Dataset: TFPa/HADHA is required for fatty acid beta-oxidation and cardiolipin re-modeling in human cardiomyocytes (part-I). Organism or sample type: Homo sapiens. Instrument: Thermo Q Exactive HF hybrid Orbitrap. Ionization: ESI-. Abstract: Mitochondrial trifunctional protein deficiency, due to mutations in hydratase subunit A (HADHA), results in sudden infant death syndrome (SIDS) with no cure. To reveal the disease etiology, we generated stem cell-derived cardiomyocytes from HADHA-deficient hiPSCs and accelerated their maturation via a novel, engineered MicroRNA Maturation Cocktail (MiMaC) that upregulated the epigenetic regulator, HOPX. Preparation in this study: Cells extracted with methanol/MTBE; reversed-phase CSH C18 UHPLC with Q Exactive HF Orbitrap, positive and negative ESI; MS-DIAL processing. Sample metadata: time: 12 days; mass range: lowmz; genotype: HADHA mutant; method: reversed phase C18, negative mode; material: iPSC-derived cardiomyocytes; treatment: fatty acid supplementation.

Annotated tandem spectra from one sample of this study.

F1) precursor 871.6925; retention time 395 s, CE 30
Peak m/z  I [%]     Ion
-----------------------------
78.9577   49
122.9841  2
168.0422  48        C4H11NO4P-
797.6556  100       C46H90N2O6P-
Result: Likely formula C47H93N2O6P ([M+CH3COO]-, ion C49H96N2O8P-). Estimated probability 0.99.

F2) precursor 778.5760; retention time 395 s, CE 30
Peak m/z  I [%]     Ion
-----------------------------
78.9580   7
124.8956  1
140.0110  6         C2H7NO4P-
196.0377  5         C5H11NO5P-
233.2274  2
246.7182  1
267.2681  2
287.2748  10        C21H35-
303.2333  15        C20H31O2-
331.2643  100       C22H35O2-
333.2791  4         C22H37O2-
446.3030  6         C23H45NO5P-
464.3161  14
494.4533  1
627.5153  1
628.5236  4
718.5687  1
778.5771  30        C45H81NO7P- precursor
Result: [M-H]- of PE O-40:5, C45H82NO7P. Estimated probability 0.94.

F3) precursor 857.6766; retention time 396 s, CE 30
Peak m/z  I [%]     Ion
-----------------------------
78.9577   55
122.9838  1
168.0422  55        C4H11NO4P-
449.3150  1
797.6555  100       C46H90N2O6P-
Result: Fragments are those of a sphingomyelin. Mass fits SM 42:2;O2, C47H93N2O6P, as [M+HCOO]-.

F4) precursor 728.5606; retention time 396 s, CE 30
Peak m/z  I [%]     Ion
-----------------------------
78.9577   4
140.0110  3
196.0376  2
281.2487  100       C18H33O2-
283.2635  4
309.2802  27        C20H37O2-
446.3052  3
464.3171  7
728.5625  29        C41H79NO7P- precursor
Result: Likely formula C41H80NO7P ([M-H]-, ion C41H79NO7P-). Estimated probability 0.98.

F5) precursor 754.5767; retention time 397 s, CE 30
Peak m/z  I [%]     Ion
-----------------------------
78.9578   6
140.0106  5
196.0371  4         C5H11NO5P-
279.2324  3
281.2487  2
307.2644  100       C20H35O2-
309.2800  16        C20H37O2-
335.2957  97        C22H39O2-
335.3428  1
418.2748  3
436.2840  8         C21H43NO6P-
446.3035  3
464.3132  7         C23H47NO6P-
754.5771  32        C43H81NO7P- precursor
Result: Likely formula C43H82NO7P ([M-H]-, ion C43H81NO7P-). Class: Glycerophospholipids. Estimated probability 0.98.

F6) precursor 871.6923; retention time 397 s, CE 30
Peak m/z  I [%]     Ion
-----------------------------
78.9577   39
122.9842  2
168.0422  42        C4H11NO4P-
797.6554  100       C46H90N2O6P-
Result: Likely formula C47H93N2O6P ([M+CH3COO]-, ion C49H96N2O8P-). Estimated probability 0.99.

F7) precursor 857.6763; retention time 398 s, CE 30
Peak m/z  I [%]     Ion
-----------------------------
78.9577   37
168.0423  38        C4H11NO4P-
304.2482  1
797.4815  1
797.6556  100       C46H90N2O6P-
798.6029  1
Result: Level 3: SM 42:2;O2 | C47H93N2O6P | [M+HCOO]-.

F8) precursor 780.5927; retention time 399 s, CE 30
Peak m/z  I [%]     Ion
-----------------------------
78.9577   9
140.0106  7
196.0378  5         C5H11NO5P-
255.2330  7         C16H31O2-
279.2327  2
303.2362  2
307.2618  3
331.2621  4
333.2336  2
333.2801  73        C22H37O2-
335.2485  2
335.2957  100       C22H39O2-
361.3113  84        C24H41O2-
418.2748  5         C28H36NO2-
436.2833  7         C21H43NO6P-
462.3019  5
464.3151  7         C23H47NO6P-
780.5922  58        C45H83NO7P- precursor
Result: Likely formula C45H84NO7P ([M-H]-, ion C45H83NO7P-). Class: Glycerophospholipids. Estimated probability 0.96.

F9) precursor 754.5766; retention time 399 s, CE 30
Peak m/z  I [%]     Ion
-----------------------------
78.9575   3
140.0103  3
196.0370  2
279.2324  2
307.2644  100       C20H35O2-
309.2802  7         C20H37O2-
335.2961  15        C22H39O2-
446.3048  3
464.3152  8         C23H47NO6P-
754.5773  26        C43H81NO7P- precursor
Result: Likely formula C43H82NO7P ([M-H]-, ion C43H81NO7P-). Class: Glycerophospholipids. Estimated probability 0.96.

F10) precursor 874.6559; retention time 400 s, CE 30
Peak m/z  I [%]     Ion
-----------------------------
78.9578   14
168.0427  13        C4H11NO4P-
224.0696  3
255.2339  20
281.2488  59        C18H33O2-
283.2646  47        C18H35O2-
309.2802  100       C20H37O2-
311.2954  32        C20H39O2-
314.7982  2
337.3117  20        C22H41O2-
430.0148  2
510.0220  2
697.2541  2
742.6129  2
797.6525  3
800.6194  71        C45H87NO8P-
824.6622  2
874.6668  2
Result: Lipid: PC 38:1 (C46H90NO8P, [M+CH3COO]-). Only the total of carbons and double bonds is known.

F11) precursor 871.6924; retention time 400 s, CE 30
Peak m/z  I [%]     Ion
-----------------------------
78.9577   46
122.9840  2
168.0422  45        C4H11NO4P-
797.6555  100       C46H90N2O6P-
Result: Likely formula C47H93N2O6P ([M+CH3COO]-, ion C49H96N2O8P-). Class: Sphingolipids. Estimated probability 0.99.

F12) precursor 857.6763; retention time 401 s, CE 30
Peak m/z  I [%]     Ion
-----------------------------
78.9577   48
168.0423  48        C4H11NO4P-
797.6559  100       C46H90N2O6P-
797.7787  2
Result: [M+HCOO]- of SM 42:2;O2, C47H93N2O6P. Estimated probability 1.00.

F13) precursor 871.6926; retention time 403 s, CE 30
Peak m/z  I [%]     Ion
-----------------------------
78.9577   48
122.9843  1
152.9936  1
168.0422  56        C4H11NO4P-
797.6556  100       C46H90N2O6P-
797.7936  1
Result: Likely formula C47H93N2O6P ([M+CH3COO]-, ion C49H96N2O8P-). Estimated probability 0.99.

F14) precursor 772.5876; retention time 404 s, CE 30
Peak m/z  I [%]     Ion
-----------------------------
78.9579   3
140.0107  4
196.0375  2
255.2334  9         C16H31O2-
283.2643  35        C18H35O2-
309.2801  100       C20H37O2-
337.3119  6         C22H41O2-
480.3090  4
594.3841  2
772.5865  25        C43H83NO8P- precursor
Result: [M-H]- of PE 18:0_20:1, C43H84NO8P (rule-based lipid annotation). Chain lengths come from the fragments; sn-positions and double-bond positions are open.

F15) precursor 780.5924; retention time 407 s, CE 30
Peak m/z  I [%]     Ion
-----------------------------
78.9577   4
140.0107  3
196.0375  3
267.2695  2
333.2799  100       C22H37O2-
333.3760  1
446.3038  4         C23H45NO5P-
464.3147  9         C23H47NO6P-
780.5922  20        C45H83NO7P- precursor
Result: Likely formula C45H84NO7P ([M-H]-, ion C45H83NO7P-). Class: Glycerophospholipids. Estimated probability 0.99.

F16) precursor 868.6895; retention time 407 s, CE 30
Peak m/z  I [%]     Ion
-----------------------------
71.0125   50
85.0285   8         C4H5O2-
89.0232   46
101.0232  45
113.0232  25
119.0336  17
161.0445  3
179.0555  7         C6H11O6-
237.2220  8         C16H29O-
263.2382  4
347.3333  9
364.3576  8         C24H46NO-
365.3428  11        C24H45O2-
390.3750  35        C26H48NO-
406.3690  7         C26H48NO2-
598.5952  7
646.6149  82        C42H80NO3-
808.6685  100       C48H90NO8-
Result: Likely formula C48H91NO8 ([M+CH3COO]-, ion C50H94NO10-). Class: Sphingolipids. Estimated probability 0.99.

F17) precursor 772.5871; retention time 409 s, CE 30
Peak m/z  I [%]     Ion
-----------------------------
78.9577   5
140.0107  7
196.0372  5         C5H11NO5P-
255.2333  1
281.2219  2
281.2487  100       C18H33O2-
283.2641  31        C18H35O2-
304.2409  1
309.2381  2
309.2801  91        C20H37O2-
311.2957  41        C20H39O2-
337.3122  3
462.2922  3
480.3093  3
508.3397  3
594.3854  2
772.5876  37        C43H83NO8P- precursor
Result: Fragments are those of a phosphatidylethanolamine. Mass fits PE 38:1, C43H84NO8P, as [M-H]-. Sum composition; the individual chains are not resolved.

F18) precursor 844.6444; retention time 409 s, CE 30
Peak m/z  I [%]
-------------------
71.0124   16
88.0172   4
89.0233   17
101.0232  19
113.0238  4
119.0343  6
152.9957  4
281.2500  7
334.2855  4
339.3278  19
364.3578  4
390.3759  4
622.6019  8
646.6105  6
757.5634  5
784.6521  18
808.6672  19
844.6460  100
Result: Unassigned.

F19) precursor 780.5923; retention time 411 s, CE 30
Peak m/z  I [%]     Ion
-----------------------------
78.9578   4
140.0106  3
196.0372  2
267.2690  2
333.2799  100       C22H37O2-
446.3043  4         C23H45NO5P-
464.3146  9         C23H47NO6P-
780.5919  18        C45H83NO7P- precursor
Result: Likely formula C45H84NO7P ([M-H]-, ion C45H83NO7P-). Class: Glycerophospholipids. Estimated probability 0.99.

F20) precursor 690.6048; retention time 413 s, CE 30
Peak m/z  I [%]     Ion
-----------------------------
146.8811  2
235.2064  10        C16H27O-
237.2233  5
261.2222  8         C18H29O-
304.2396  3
347.3329  9
362.3406  2
364.3581  7         C24H46NO-
365.3443  3
388.3588  15        C26H46NO-
390.3749  40        C26H48NO-
404.3530  2
406.3707  6
560.8439  2
596.5784  3
612.5723  7         C41H74NO2-
614.5856  10
644.5996  100       C42H78NO3-
Result: Composition C43H80NO5-; not identified further. Estimated probability 1.00.
